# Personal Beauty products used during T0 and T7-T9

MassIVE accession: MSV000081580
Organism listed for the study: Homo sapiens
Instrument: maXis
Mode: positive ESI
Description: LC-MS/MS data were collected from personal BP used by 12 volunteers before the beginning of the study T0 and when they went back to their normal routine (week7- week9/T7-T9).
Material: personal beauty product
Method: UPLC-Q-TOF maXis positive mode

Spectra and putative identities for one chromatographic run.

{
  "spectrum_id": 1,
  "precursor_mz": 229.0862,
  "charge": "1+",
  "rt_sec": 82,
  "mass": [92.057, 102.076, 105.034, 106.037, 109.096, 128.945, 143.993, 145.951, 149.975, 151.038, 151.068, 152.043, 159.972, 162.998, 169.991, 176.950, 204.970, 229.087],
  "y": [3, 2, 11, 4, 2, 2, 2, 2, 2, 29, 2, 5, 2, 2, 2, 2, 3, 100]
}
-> C14H13O3+; most likely C14H12O3 as [M+H]+. No structure assigned. Likely class: Benzene and substituted derivatives. Estimated probability 0.90.
Peak assignments: 105.034 C7H5O+; 151.038 C8H7O3+; 229.087 C14H13O3+ (precursor)
Ranked candidates for C14H12O3 [M+H]+: oxybenzone, COc1ccc(C(=O)c2ccccc2)c(O)c1: 0.32; (2-hydroxy-5-methoxyphenyl)-phenylmethanone, COc1ccc(O)c(C(=O)c2ccccc2)c1: 0.06; other: 0.62

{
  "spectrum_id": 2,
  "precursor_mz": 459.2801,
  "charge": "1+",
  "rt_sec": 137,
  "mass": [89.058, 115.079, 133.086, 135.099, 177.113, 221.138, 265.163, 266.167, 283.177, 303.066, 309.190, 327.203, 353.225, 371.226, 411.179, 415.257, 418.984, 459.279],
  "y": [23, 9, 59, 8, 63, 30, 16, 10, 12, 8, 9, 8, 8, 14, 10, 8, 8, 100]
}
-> C20H42O11, [M+H]+: decaethylene glycol or an isomer (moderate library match). OCCOCCOCCOCCOCCOCCOCCOCCOCCOCCO. Compound class: Organic oxygen compounds / Organooxygen compounds.
Peak assignments: 133.086 C6H13O3+; 177.113 C8H17O4+; 221.138 C10H21O5+; 265.163 C12H25O6+; 283.177 C12H27O7+; 309.190 C14H29O7+; 327.203 C14H31O8+; 371.226 C16H35O9+; 415.257 C18H39O10+; 459.279 C20H43O11+ (precursor)

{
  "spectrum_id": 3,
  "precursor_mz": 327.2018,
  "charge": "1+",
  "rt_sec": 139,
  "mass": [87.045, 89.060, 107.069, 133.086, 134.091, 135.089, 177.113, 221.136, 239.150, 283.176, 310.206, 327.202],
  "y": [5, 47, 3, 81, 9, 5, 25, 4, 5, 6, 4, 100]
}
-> Ion formula C14H31O8+; adduct and structure open. Likely class: Organooxygen compounds. May be an in-source fragment. Estimated probability 1.00.
Peak assignments: 87.045 C4H7O2+; 89.060 C4H9O2+; 107.069 C4H11O3+; 133.086 C6H13O3+; 177.113 C8H17O4+; 221.136 C10H21O5+; 239.150 C10H23O6+; 283.176 C12H27O7+; 327.202 C14H31O8+ (precursor)
